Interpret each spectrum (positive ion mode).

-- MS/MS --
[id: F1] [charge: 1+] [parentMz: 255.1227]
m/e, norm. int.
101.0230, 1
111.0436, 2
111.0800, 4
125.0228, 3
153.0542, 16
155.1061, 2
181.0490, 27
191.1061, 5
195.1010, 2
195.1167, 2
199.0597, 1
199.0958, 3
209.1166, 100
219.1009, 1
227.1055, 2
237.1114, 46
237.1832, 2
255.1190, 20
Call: Ion formula C13H19O5+; adduct and structure open. Estimated probability 1.00. RT = 8.1 min.
Assigned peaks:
  m/z 255.1190 C13H19O5+ (precursor)
  m/z 237.1114 C13H17O4+ loss of H2O
  m/z 209.1166 C12H17O3+ loss of CH2O2
  m/z 191.1061 C12H15O2+ loss of CH2O2 + H2O
  m/z 181.0490 C9H9O4+ loss of C4H10O
  m/z 153.0542 C8H9O3+ loss of C5H10O2
  m/z 111.0800 C7H11O+ loss of C6H8O4

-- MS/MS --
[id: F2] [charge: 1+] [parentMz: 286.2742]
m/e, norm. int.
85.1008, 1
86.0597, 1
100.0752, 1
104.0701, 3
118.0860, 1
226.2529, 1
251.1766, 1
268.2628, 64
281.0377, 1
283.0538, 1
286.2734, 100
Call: Likely formula C17H35NO2 ([M+H]+, ion C17H36NO2+). Estimated probability 0.88. RT = 8.1 min.
Assigned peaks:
  m/z 286.2734 C17H36NO2+ (precursor)
  m/z 268.2628 C17H34NO+ loss of H2O
  m/z 104.0701 C4H10NO2+ loss of C13H26

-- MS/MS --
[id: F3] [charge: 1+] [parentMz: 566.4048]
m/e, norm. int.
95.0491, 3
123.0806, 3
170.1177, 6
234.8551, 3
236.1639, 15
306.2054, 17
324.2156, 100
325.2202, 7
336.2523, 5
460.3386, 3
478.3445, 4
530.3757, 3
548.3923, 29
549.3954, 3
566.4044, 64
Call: Best formula C32H55NO7 as [M+H]+; not identified further. RT = 8.2 min.
Assigned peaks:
  m/z 566.4044 C32H56NO7+ (precursor)
  m/z 548.3923 C32H54NO6+ loss of H2O
  m/z 336.2523 C20H34NO3+
  m/z 324.2156 C18H30NO4+
  m/z 306.2054 C18H28NO3+
  m/z 236.1639 C14H22NO2+
  m/z 170.1177 C9H16NO2+

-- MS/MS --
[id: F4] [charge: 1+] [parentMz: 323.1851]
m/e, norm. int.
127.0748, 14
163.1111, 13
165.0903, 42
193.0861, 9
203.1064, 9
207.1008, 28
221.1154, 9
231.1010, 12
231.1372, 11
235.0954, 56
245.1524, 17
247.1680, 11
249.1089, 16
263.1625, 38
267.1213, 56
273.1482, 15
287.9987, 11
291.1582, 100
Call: Ion formula C18H27O5+; adduct and structure open. Estimated probability 1.00. RT = 8.2 min.
Assigned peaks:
  m/z 291.1582 C17H23O4+ loss of CH4O
  m/z 273.1482 C17H21O3+ loss of CH6O2
  m/z 267.1213 C14H19O5+ loss of C4H8
  m/z 263.1625 C16H23O3+ loss of C2H4O2
  m/z 247.1680 C16H23O2+ loss of C2H4O3
  m/z 245.1524 C16H21O2+ loss of C2H6O3
  m/z 235.0954 C13H15O4+ loss of C5H12O
  m/z 231.1372 C15H19O2+ loss of C3H8O3
  m/z 221.1154 C13H17O3+ loss of C5H10O2
  m/z 207.1008 C12H15O3+ loss of C6H12O2
  m/z 203.1064 C13H15O2+ loss of C5H12O3
  m/z 193.0861 C11H13O3+ loss of C7H14O2
  m/z 165.0903 C10H13O2+ loss of C8H14O3
  m/z 163.1111 C11H15O+ loss of C7H12O4
  m/z 127.0748 C7H11O2+ loss of C11H16O3

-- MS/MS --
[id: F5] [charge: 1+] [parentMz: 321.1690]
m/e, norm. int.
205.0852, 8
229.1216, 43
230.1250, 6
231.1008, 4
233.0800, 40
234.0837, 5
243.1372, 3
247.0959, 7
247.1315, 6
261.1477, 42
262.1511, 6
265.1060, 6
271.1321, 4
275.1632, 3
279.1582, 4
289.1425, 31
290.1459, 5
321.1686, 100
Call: Likely formula C18H24O5 ([M+H]+, ion C18H25O5+). Estimated probability 0.84. RT = 8.8 min.
Assigned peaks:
  m/z 321.1686 C18H25O5+ (precursor)
  m/z 289.1425 C17H21O4+ loss of CH4O
  m/z 279.1582 C16H23O4+ loss of C2H2O
  m/z 275.1632 C17H23O3+ loss of CH2O2
  m/z 271.1321 C17H19O3+ loss of CH6O2
  m/z 265.1060 C14H17O5+ loss of C4H8
  m/z 261.1477 C16H21O3+ loss of C2H4O2
  m/z 247.1315 C15H19O3+ loss of C3H6O2
  m/z 247.0959 C14H15O4+ loss of C4H10O
  m/z 243.1372 C16H19O2+ loss of C2H6O3
  m/z 233.0800 C13H13O4+ loss of C5H12O
  m/z 231.1008 C14H15O3+ loss of C4H10O2
  m/z 229.1216 C15H17O2+ loss of C3H8O3
  m/z 205.0852 C12H13O3+ loss of C6H12O2

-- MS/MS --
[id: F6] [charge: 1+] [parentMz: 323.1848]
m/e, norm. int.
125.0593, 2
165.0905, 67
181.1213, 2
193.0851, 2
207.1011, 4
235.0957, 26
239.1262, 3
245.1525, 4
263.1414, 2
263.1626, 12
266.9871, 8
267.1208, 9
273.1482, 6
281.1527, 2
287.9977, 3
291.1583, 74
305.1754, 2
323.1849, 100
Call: Likely formula C18H26O5 ([M+H]+, ion C18H27O5+). Estimated probability 0.90. RT = 9.0 min.
Assigned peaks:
  m/z 323.1849 C18H27O5+ (precursor)
  m/z 291.1583 C17H23O4+ loss of CH4O
  m/z 273.1482 C17H21O3+ loss of CH6O2
  m/z 267.1208 C14H19O5+ loss of C4H8
  m/z 263.1626 C16H23O3+ loss of C2H4O2
  m/z 245.1525 C16H21O2+ loss of C2H6O3
  m/z 235.0957 C13H15O4+ loss of C5H12O
  m/z 207.1011 C12H15O3+ loss of C6H12O2
  m/z 165.0905 C10H13O2+ loss of C8H14O3

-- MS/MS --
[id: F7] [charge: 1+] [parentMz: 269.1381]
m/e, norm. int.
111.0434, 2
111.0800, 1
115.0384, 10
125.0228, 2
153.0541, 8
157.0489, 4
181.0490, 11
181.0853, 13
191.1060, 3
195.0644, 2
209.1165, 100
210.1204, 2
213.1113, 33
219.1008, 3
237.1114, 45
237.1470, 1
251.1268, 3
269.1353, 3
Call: Ion formula C14H21O5+; adduct and structure open. Estimated probability 1.00. RT = 9.1 min.
Assigned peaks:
  m/z 269.1353 C14H21O5+ (precursor)
  m/z 237.1114 C13H17O4+ loss of CH4O
  m/z 213.1113 C11H17O4+ loss of C3H4O
  m/z 209.1165 C12H17O3+ loss of C2H4O2
  m/z 181.0853 C10H13O3+ loss of C4H8O2
  m/z 181.0490 C9H9O4+ loss of C5H12O
  m/z 157.0489 C7H9O4+ loss of C7H12O
  m/z 153.0541 C8H9O3+ loss of C6H12O2
  m/z 115.0384 C5H7O3+ loss of C9H14O2

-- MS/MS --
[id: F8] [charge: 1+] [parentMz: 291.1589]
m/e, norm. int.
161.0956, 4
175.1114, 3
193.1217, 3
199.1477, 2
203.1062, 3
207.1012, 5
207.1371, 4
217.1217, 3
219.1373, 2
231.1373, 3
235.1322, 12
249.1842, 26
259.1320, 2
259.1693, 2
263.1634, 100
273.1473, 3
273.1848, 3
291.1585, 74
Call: Ion formula C17H23O4+; adduct and structure open. Estimated probability 0.99. RT = 9.2 min.
Assigned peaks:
  m/z 291.1585 C17H23O4+ (precursor)
  m/z 263.1634 C16H23O3+ loss of CO
  m/z 235.1322 C14H19O3+ loss of C3H4O
  m/z 207.1012 C12H15O3+ loss of C5H8O
  m/z 161.0956 C11H13O+ loss of C6H10O3

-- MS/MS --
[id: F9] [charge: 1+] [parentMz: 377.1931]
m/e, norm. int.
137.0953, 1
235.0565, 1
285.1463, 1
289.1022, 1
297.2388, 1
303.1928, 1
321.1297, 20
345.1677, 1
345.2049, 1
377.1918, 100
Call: Ion formula C19H30NaO6+; adduct and structure open. Estimated probability 0.94. RT = 9.4 min.
Assigned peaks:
  m/z 377.1918 C19H30NaO6+ (precursor)
  m/z 321.1297 C15H22NaO6+ loss of C4H8
  m/z 303.1928 C17H28NaO3+ loss of C2H2O3
  m/z 235.0565 C10H12NaO5+ loss of C9H18O

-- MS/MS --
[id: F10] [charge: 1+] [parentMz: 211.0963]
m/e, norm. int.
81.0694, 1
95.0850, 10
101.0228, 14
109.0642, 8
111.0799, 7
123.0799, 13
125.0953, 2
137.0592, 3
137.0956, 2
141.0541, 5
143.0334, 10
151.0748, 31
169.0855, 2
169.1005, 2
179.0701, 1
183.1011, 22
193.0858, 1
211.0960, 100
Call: Ion formula C11H15O4+; adduct and structure open. Estimated probability 1.00. RT = 9.4 min.
Assigned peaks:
  m/z 211.0960 C11H15O4+ (precursor)
  m/z 193.0858 C11H13O3+ loss of H2O
  m/z 183.1011 C10H15O3+ loss of CO
  m/z 169.0855 C9H13O3+ loss of C2H2O
  m/z 151.0748 C9H11O2+ loss of C2H4O2
  m/z 143.0334 C6H7O4+ loss of C5H8
  m/z 141.0541 C7H9O3+ loss of C4H6O
  m/z 137.0956 C9H13O+ loss of C2H2O3
  m/z 137.0592 C8H9O2+ loss of C3H6O2
  m/z 125.0953 C8H13O+ loss of C3H2O3
  m/z 123.0799 C8H11O+ loss of C3H4O3
  m/z 111.0799 C7H11O+ loss of C4H4O3
  m/z 109.0642 C7H9O+ loss of C4H6O3
  m/z 101.0228 C4H5O3+ loss of C7H10O
  m/z 95.0850 C7H11+ loss of C4H4O4

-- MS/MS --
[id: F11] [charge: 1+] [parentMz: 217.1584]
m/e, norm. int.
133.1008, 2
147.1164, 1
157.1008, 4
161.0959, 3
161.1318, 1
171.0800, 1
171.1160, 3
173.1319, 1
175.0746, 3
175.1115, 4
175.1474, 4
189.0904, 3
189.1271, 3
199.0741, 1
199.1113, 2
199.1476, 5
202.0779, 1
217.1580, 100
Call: Ion formula C15H21O+; adduct and structure open. Estimated probability 1.00. RT = 9.7 min.
Assigned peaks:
  m/z 217.1580 C15H21O+ (precursor)
  m/z 199.1476 C15H19+ loss of H2O
  m/z 189.1271 C13H17O+ loss of C2H4
  m/z 175.1474 C13H19+ loss of C2H2O
  m/z 175.1115 C12H15O+ loss of C3H6
  m/z 173.1319 C13H17+ loss of C2H4O
  m/z 171.1160 C13H15+ loss of C2H6O
  m/z 161.1318 C12H17+ loss of C3H4O
  m/z 161.0959 C11H13O+ loss of C4H8
  m/z 157.1008 C12H13+ loss of C3H8O
  m/z 147.1164 C11H15+ loss of C4H6O
  m/z 133.1008 C10H13+ loss of C5H8O

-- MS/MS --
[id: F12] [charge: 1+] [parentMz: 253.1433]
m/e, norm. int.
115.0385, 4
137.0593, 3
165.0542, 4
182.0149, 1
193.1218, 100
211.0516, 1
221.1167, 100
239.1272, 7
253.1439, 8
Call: Ion formula C14H21O4+; adduct and structure open. Estimated probability 1.00. RT = 9.7 min.
Assigned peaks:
  m/z 253.1439 C14H21O4+ (precursor)
  m/z 239.1272 C13H19O4+ loss of CH2
  m/z 221.1167 C13H17O3+ loss of CH4O
  m/z 193.1218 C12H17O2+ loss of C2H4O2
  m/z 165.0542 C9H9O3+ loss of C5H12O

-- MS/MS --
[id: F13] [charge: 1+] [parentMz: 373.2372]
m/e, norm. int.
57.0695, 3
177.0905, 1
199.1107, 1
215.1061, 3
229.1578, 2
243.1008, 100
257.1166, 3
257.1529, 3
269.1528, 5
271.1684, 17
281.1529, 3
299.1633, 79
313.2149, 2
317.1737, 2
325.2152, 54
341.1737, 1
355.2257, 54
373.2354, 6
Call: Ion formula C23H33O4+; adduct and structure open. Estimated probability 1.00. RT = 9.9 min.
Assigned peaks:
  m/z 373.2354 C23H33O4+ (precursor)
  m/z 355.2257 C23H31O3+ loss of H2O
  m/z 325.2152 C22H29O2+ loss of CH4O2
  m/z 299.1633 C19H23O3+ loss of C4H10O
  m/z 271.1684 C18H23O2+ loss of C5H10O2
  m/z 269.1528 C18H21O2+ loss of C5H12O2
  m/z 243.1008 C15H15O3+ loss of C8H18O

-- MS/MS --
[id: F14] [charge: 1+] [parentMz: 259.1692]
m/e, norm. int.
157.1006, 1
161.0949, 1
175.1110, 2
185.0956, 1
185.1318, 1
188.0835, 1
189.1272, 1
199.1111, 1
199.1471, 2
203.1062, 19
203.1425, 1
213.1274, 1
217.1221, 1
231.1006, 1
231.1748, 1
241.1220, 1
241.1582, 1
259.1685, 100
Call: Ion formula C17H23O2+; adduct and structure open. Estimated probability 0.99. RT = 10.0 min.
Assigned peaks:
  m/z 259.1685 C17H23O2+ (precursor)
  m/z 241.1582 C17H21O+ loss of H2O
  m/z 217.1221 C14H17O2+ loss of C3H6
  m/z 213.1274 C15H17O+ loss of C2H6O
  m/z 203.1425 C14H19O+ loss of C3H4O
  m/z 203.1062 C13H15O2+ loss of C4H8
  m/z 199.1471 C15H19+ loss of C2H4O2
  m/z 199.1111 C14H15O+ loss of C3H8O
  m/z 189.1272 C13H17O+ loss of C4H6O
  m/z 185.1318 C14H17+ loss of C3H6O2
  m/z 185.0956 C13H13O+ loss of C4H10O
  m/z 175.1110 C12H15O+ loss of C5H8O
  m/z 161.0949 C11H13O+ loss of C6H10O
  m/z 157.1006 C12H13+ loss of C5H10O2

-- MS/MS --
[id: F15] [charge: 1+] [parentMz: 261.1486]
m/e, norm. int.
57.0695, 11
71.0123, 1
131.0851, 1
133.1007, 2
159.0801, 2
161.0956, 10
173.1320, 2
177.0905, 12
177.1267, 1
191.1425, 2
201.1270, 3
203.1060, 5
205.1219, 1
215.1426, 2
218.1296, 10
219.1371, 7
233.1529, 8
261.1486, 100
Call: Ion formula C16H21O3+; adduct and structure open. Estimated probability 1.00. RT = 10.0 min.
Assigned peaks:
  m/z 261.1486 C16H21O3+ (precursor)
  m/z 233.1529 C15H21O2+ loss of CO
  m/z 219.1371 C14H19O2+ loss of C2H2O
  m/z 218.1296 C14H18O2+•
  m/z 215.1426 C15H19O+ loss of CH2O2
  m/z 205.1219 C13H17O2+ loss of C3H4O
  m/z 203.1060 C13H15O2+ loss of C3H6O
  m/z 201.1270 C14H17O+ loss of C2H4O2
  m/z 191.1425 C13H19O+ loss of C3H2O2
  m/z 177.1267 C12H17O+ loss of C4H4O2
  m/z 177.0905 C11H13O2+ loss of C5H8O
  m/z 173.1320 C13H17+ loss of C3H4O3
  m/z 161.0956 C11H13O+ loss of C5H8O2
  m/z 159.0801 C11H11O+ loss of C5H10O2
  m/z 133.1007 C10H13+ loss of C6H8O3
  m/z 131.0851 C10H11+ loss of C6H10O3
  m/z 71.0123 C3H3O2+ loss of C13H18O
  m/z 57.0695 C4H9+

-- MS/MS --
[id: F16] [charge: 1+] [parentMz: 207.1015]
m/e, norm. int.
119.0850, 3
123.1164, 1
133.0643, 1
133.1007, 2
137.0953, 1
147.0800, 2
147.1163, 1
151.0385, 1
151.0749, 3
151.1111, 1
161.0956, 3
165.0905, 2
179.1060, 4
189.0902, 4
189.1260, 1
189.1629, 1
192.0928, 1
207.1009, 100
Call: Ion formula C12H15O3+; adduct and structure open. Estimated probability 1.00. RT = 10.0 min.
Assigned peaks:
  m/z 207.1009 C12H15O3+ (precursor)
  m/z 189.0902 C12H13O2+ loss of H2O
  m/z 179.1060 C11H15O2+ loss of CO
  m/z 165.0905 C10H13O2+ loss of C2H2O
  m/z 161.0956 C11H13O+ loss of CH2O2
  m/z 151.1111 C10H15O+ loss of C2O2
  m/z 151.0749 C9H11O2+ loss of C3H4O
  m/z 151.0385 C8H7O3+ loss of C4H8
  m/z 147.0800 C10H11O+ loss of C2H4O2
  m/z 137.0953 C9H13O+ loss of C3H2O2
  m/z 133.1007 C10H13+ loss of C2H2O3
  m/z 133.0643 C9H9O+ loss of C3H6O2
  m/z 123.1164 C9H15+ loss of C3O3
  m/z 119.0850 C9H11+ loss of C3H4O3

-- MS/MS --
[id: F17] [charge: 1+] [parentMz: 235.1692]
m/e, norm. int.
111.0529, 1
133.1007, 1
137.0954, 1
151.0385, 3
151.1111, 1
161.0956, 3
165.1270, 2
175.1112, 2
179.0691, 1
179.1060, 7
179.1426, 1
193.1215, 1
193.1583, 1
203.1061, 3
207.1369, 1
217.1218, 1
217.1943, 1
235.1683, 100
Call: Ion formula C15H23O2+; adduct and structure open. Estimated probability 0.99. RT = 10.1 min.
Ranked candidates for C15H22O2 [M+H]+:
  Petasol, C=C(C)C1CC2(C)C(=CC1=O)CCC(O)C2C 13%
  Acremeremophilane G, C=C(C)C1CC2(C)C(=CC1=O)CC(O)CC2C 8%
  not listed 79%
Assigned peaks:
  m/z 235.1683 C15H23O2+ (precursor)
  m/z 207.1369 C13H19O2+ loss of C2H4
  m/z 193.1583 C13H21O+ loss of C2H2O
  m/z 193.1215 C12H17O2+ loss of C3H6
  m/z 179.1426 C12H19O+ loss of C3H4O
  m/z 179.1060 C11H15O2+ loss of C4H8
  m/z 175.1112 C12H15O+ loss of C3H8O
  m/z 165.1270 C11H17O+ loss of C4H6O
  m/z 161.0956 C11H13O+ loss of C4H10O
  m/z 151.1111 C10H15O+ loss of C5H8O
  m/z 137.0954 C9H13O+ loss of C6H10O
  m/z 133.1007 C10H13+ loss of C5H10O2

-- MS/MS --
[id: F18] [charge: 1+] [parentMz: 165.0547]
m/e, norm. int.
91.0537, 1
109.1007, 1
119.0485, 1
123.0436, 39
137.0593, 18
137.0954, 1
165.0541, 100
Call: Ion formula C9H9O3+; adduct and structure open. Estimated probability 1.00. RT = 10.1 min.
Assigned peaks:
  m/z 165.0541 C9H9O3+ (precursor)
  m/z 137.0593 C8H9O2+ loss of CO
  m/z 123.0436 C7H7O2+ loss of C2H2O

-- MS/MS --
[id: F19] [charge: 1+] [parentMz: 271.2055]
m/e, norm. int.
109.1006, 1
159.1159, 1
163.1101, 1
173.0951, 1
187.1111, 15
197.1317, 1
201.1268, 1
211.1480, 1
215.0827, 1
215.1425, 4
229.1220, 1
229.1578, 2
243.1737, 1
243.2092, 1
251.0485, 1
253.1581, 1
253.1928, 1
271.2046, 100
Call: Ion formula C19H27O+; adduct and structure open. Estimated probability 1.00. RT = 10.2 min.
Assigned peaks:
  m/z 271.2046 C19H27O+ (precursor)
  m/z 243.2092 C18H27+ loss of CO
  m/z 243.1737 C17H23O+ loss of C2H4
  m/z 229.1578 C16H21O+ loss of C3H6
  m/z 215.1425 C15H19O+ loss of C4H8
  m/z 211.1480 C16H19+ loss of C3H8O
  m/z 201.1268 C14H17O+ loss of C5H10
  m/z 197.1317 C15H17+ loss of C4H10O
  m/z 187.1111 C13H15O+ loss of C6H12
  m/z 159.1159 C12H15+ loss of C7H12O
  m/z 109.1006 C8H13+ loss of C11H14O

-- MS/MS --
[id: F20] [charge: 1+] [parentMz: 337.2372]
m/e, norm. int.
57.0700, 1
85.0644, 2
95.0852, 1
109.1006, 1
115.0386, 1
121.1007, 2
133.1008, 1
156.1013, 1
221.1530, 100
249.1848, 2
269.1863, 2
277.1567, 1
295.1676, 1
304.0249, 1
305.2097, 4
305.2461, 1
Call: Ion formula C20H33O4+; adduct and structure open. Estimated probability 1.00. RT = 10.2 min.
Assigned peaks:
  m/z 221.1530 C14H21O2+ loss of C6H12O2

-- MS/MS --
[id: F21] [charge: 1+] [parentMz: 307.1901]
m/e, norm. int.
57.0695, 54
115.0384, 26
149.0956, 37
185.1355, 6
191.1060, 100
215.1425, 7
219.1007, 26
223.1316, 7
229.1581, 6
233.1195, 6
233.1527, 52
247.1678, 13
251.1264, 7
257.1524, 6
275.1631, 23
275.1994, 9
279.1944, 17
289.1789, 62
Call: Ion formula C18H27O4+; adduct and structure open. Estimated probability 0.97. RT = 10.2 min.
Assigned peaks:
  m/z 289.1789 C18H25O3+ loss of H2O
  m/z 279.1944 C17H27O3+ loss of CO
  m/z 275.1631 C17H23O3+ loss of CH4O
  m/z 257.1524 C17H21O2+ loss of CH6O2
  m/z 251.1264 C14H19O4+ loss of C4H8
  m/z 247.1678 C16H23O2+ loss of C2H4O2
  m/z 233.1527 C15H21O2+ loss of C3H6O2
  m/z 229.1581 C16H21O+ loss of C2H6O3
  m/z 223.1316 C13H19O3+ loss of C5H8O
  m/z 219.1007 C13H15O3+ loss of C5H12O
  m/z 215.1425 C15H19O+ loss of C3H8O3
  m/z 191.1060 C12H15O2+ loss of C6H12O2
  m/z 149.0956 C10H13O+ loss of C8H14O3
  m/z 115.0384 C5H7O3+ loss of C13H20O
  m/z 57.0695 C4H9+

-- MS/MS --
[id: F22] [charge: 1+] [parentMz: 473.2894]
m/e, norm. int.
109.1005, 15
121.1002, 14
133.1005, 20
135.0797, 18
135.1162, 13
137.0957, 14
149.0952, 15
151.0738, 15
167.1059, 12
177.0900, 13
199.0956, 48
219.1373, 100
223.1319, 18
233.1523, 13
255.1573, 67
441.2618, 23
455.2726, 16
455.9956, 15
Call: Ion formula C28H41O6+; adduct and structure open. Estimated probability 0.93. RT = 10.2 min.
Assigned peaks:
  m/z 441.2618 C27H37O5+ loss of CH4O
  m/z 255.1573 C14H23O4+
  m/z 233.1523 C15H21O2+
  m/z 223.1319 C13H19O3+
  m/z 219.1373 C14H19O2+
  m/z 199.0956 C10H15O4+
  m/z 177.0900 C11H13O2+
  m/z 167.1059 C10H15O2+
  m/z 151.0738 C9H11O2+
  m/z 149.0952 C10H13O+
  m/z 137.0957 C9H13O+
  m/z 135.1162 C10H15+
  m/z 135.0797 C9H11O+
  m/z 133.1005 C10H13+
  m/z 121.1002 C9H13+
  m/z 109.1005 C8H13+

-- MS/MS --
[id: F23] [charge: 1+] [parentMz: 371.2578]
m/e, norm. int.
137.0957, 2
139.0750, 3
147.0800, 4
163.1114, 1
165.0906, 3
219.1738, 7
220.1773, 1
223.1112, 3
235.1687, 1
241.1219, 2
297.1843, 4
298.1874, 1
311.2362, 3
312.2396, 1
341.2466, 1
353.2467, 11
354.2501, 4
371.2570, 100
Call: Ion formula C24H35O3+; adduct and structure open. Estimated probability 1.00. RT = 10.3 min.
Assigned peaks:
  m/z 371.2570 C24H35O3+ (precursor)
  m/z 353.2467 C24H33O2+ loss of H2O
  m/z 341.2466 C23H33O2+ loss of CH2O
  m/z 311.2362 C22H31O+ loss of C2H4O2
  m/z 297.1843 C20H25O2+ loss of C4H10O
  m/z 241.1219 C16H17O2+ loss of C8H18O
  m/z 235.1687 C15H23O2+ loss of C9H12O
  m/z 219.1738 C15H23O+ loss of C9H12O2
  m/z 165.0906 C10H13O2+
  m/z 163.1114 C11H15O+
  m/z 147.0800 C10H11O+
  m/z 139.0750 C8H11O2+
  m/z 137.0957 C9H13O+

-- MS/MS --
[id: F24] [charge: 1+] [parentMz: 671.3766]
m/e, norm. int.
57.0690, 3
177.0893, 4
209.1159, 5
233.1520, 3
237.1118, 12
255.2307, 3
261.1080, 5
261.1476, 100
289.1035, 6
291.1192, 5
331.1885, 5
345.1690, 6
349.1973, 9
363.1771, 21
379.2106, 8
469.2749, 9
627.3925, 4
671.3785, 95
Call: No confident match or formula. RT = 10.3 min

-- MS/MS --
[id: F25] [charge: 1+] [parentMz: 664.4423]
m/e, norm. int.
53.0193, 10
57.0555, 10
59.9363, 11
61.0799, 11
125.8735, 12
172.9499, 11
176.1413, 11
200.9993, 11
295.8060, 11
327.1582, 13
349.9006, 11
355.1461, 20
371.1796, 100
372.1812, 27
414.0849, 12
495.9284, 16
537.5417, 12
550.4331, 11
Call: Unknown. RT = 10.3 min

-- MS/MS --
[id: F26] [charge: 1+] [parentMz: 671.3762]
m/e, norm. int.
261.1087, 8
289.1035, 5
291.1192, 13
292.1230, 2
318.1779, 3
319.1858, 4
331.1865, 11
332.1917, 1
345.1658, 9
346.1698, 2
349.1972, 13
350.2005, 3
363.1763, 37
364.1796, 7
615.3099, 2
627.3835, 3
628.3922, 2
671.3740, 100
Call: Likely formula C36H56O10 ([M+Na]+, ion C36H56NaO10+). Estimated probability 0.91. RT = 10.3 min.
Assigned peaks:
  m/z 671.3740 C36H56NaO10+ (precursor)
  m/z 627.3835 C35H56NaO8+ loss of CO2
  m/z 615.3099 C32H48NaO10+ loss of C4H8
  m/z 363.1763 C18H28NaO6+
  m/z 349.1972 C18H30NaO5+
  m/z 345.1658 C18H26NaO5+
  m/z 331.1865 C18H28NaO4+
  m/z 319.1858 C17H28NaO4+
  m/z 291.1192 C14H20NaO5+
  m/z 289.1035 C14H18NaO5+
  m/z 261.1087 C13H18NaO4+

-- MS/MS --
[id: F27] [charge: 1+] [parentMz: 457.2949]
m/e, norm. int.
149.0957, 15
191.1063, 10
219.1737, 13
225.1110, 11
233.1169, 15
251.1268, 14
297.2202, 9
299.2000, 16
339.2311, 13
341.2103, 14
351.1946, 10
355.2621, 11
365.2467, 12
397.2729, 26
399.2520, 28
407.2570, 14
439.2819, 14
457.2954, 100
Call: Ion formula C28H41O5+; adduct and structure open. Estimated probability 0.98. RT = 10.5 min.
Assigned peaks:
  m/z 457.2954 C28H41O5+ (precursor)
  m/z 439.2819 C28H39O4+ loss of H2O
  m/z 407.2570 C27H35O3+ loss of CH6O2
  m/z 399.2520 C25H35O4+ loss of C3H6O
  m/z 397.2729 C26H37O3+ loss of C2H4O2
  m/z 365.2467 C25H33O2+ loss of C3H8O3
  m/z 355.2621 C24H35O2+ loss of C4H6O3
  m/z 341.2103 C22H29O3+ loss of C6H12O2
  m/z 339.2311 C23H31O2+ loss of C5H10O3
  m/z 299.2000 C20H27O2+ loss of C8H14O3
  m/z 297.2202 C21H29O+ loss of C7H12O4
  m/z 251.1268 C14H19O4+
  m/z 233.1169 C14H17O3+
  m/z 225.1110 C12H17O4+
  m/z 219.1737 C15H23O+
  m/z 191.1063 C12H15O2+
  m/z 149.0957 C10H13O+

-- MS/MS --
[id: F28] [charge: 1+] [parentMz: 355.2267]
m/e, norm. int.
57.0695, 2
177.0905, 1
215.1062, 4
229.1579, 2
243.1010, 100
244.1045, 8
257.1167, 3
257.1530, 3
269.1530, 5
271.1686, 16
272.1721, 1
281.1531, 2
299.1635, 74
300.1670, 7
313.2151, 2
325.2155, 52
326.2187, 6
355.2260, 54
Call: Ion formula C23H31O3+; adduct and structure open. Estimated probability 0.99. RT = 10.6 min.
Assigned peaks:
  m/z 355.2260 C23H31O3+ (precursor)
  m/z 325.2155 C22H29O2+ loss of CH2O
  m/z 299.1635 C19H23O3+ loss of C4H8
  m/z 271.1686 C18H23O2+ loss of C5H8O
  m/z 269.1530 C18H21O2+ loss of C5H10O
  m/z 243.1010 C15H15O3+ loss of C8H16

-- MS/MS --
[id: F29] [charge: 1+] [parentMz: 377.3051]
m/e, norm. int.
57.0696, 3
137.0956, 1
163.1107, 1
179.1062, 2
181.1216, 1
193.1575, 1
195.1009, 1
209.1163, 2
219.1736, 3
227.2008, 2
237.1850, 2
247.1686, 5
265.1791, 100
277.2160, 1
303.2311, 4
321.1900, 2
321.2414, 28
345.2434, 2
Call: Ion formula C24H41O3+; adduct and structure open. Estimated probability 0.99. RT = 10.6 min.
Assigned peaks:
  m/z 321.2414 C20H33O3+ loss of C4H8
  m/z 265.1791 C16H25O3+ loss of C8H16
  m/z 247.1686 C16H23O2+ loss of C8H18O

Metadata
Source given for the study: environmental samples
Acquired on: LTQ Orbitrap Elite
Preparation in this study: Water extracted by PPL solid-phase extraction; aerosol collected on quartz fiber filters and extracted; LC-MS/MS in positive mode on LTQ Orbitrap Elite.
Latitude and longitude as deposited: 32.87 N, 117.26 W
Extract: PPL solid-phase extraction
Setting: pier ocean water
Material: seawater or river water
Method: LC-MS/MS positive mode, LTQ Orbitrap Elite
Study: IB2020 Ocean-Air transport Non-targted MS/MS pos mode (partial)
Tags: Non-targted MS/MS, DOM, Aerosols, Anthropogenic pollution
